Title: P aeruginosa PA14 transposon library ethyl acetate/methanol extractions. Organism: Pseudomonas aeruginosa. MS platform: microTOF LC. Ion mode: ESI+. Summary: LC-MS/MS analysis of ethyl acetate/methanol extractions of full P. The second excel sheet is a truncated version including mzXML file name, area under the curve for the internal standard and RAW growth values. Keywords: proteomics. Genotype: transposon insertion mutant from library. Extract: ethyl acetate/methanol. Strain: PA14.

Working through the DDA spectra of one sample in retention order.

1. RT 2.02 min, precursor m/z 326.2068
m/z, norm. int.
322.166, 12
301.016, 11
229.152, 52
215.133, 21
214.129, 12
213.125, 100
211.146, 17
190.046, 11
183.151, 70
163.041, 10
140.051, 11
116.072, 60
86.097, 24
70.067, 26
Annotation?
C16H28N3O4+; most likely C16H27N3O4 as [M+H]+. No structure assigned.
Ranked candidates for C16H27N3O4 [M+H]+: Ile-Pro-Pro, CCC(C)C(N)C(=O)N1CCCC1C(=O)N1CCCC1C(=O)O: 17%; Leu-Pro-Pro, CC(C)CC(N)C(=O)N1CCCC1C(=O)N1CCCC1C(=O)O: 15%; something else: 68%
Peak formulas, by exact mass: 229.152 C11H21N2O3+ (C5H7NO lost); 213.125 C10H17N2O3+; 211.146 C11H19N2O2+; 183.151 C10H19N2O+; 140.051 C10H6N+; 116.072 C5H10NO2+; 86.097 C5H12N+

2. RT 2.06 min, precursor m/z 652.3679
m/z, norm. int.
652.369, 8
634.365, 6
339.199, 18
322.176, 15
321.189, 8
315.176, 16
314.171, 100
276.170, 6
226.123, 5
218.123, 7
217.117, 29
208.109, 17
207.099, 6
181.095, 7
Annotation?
C30H50N7O9+; most likely C30H49N7O9 as [M+H]+. No structure assigned. Class: Polypeptides.
Ranked candidates for C30H49N7O9 [M+H]+: CC(C)CC(NC(=O)C1CCCN1C(=O)C(N)CCC(N)=O)C(=O)N1CCCC1C(=O)N1CCCC1C(=O)NC(C(=O)O)C(C)O (in silico): 16%; something else: 84%
Peak formulas, by exact mass: 652.369 precursor; 276.170 C15H22N3O2+; 218.123 C7H16N5O3+; 208.109 C10H14N3O2+

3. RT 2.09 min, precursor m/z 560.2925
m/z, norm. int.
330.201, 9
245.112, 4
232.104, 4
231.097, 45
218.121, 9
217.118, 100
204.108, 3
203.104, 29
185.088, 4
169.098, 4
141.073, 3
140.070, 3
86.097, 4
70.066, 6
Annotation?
C24H42N5O10+; most likely C24H41N5O10 as [M+H]+. No structure assigned. Class: Polypeptides.
Ranked candidates for C24H41N5O10 [M+H]+: CCC(C)C(NC(=O)C(CCC(=O)O)NC(=O)C(N)C(C)O)C(=O)N1CCCC1C(=O)NC(C(=O)O)C(C)O (in silico): 12%; CC(C)CC(NC(=O)C(CCC(=O)O)NC(=O)C(N)C(C)O)C(=O)N1CCCC1C(=O)NC(C(=O)O)C(C)O (in silico): 7%; something else: 81%
Peak formulas, by exact mass: 245.112 C10H17N2O5+; 231.097 C9H15N2O5+; 217.118 C9H17N2O4+; 203.104 C8H15N2O4+; 70.066 C4H8N+

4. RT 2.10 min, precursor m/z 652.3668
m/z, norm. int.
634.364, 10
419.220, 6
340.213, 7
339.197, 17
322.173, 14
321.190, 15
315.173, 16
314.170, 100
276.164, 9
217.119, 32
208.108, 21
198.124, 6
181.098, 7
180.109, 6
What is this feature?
C30H50N7O9+; most likely C30H49N7O9 as [M+H]+. No structure assigned. Class: Polypeptides.
Ranked candidates for C30H49N7O9 [M+H]+: CC(C)CC(NC(=O)C1CCCN1C(=O)C(N)CCC(N)=O)C(=O)N1CCCC1C(=O)N1CCCC1C(=O)NC(C(=O)O)C(C)O (in silico): 8%; CCC(C)C(NC(=O)C1CCCN1C(=O)C(N)CCC(N)=O)C(=O)N1CCCC1C(=O)N1CCCC1C(=O)NC(C(=O)O)C(C)O (in silico): 4%; something else: 88%
Peak formulas, by exact mass: 276.164 C10H22N5O4+; 208.108 C10H14N3O2+; 198.124 C9H16N3O2+; 181.098 C9H13N2O2+

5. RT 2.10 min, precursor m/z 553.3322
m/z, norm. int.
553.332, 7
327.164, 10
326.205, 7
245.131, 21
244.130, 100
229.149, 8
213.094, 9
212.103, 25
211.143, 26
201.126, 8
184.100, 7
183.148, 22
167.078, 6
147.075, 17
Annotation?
C26H45N6O7+; most likely C26H44N6O7 as [M+H]+. No structure assigned.
Ranked candidates for C26H44N6O7 [M+H]+: CC(C)CC(N)C(=O)N1CCCC1C(=O)NC(C(=O)N1CCCC1C(=O)NC(CCC(N)=O)C(=O)O)C(C)C: 30%; CCC(C)C(N)C(=O)N1CCCC1C(=O)NC(C(=O)N1CCCC1C(=O)NC(CCC(N)=O)C(=O)O)C(C)C (in silico): 8%; something else: 62%
Peak formulas, by exact mass: 553.332 precursor; 244.130 C10H18N3O4+; 212.103 C9H14N3O3+; 201.126 C14H17O+; 183.148 C10H19N2O+; 147.075 C5H11N2O3+
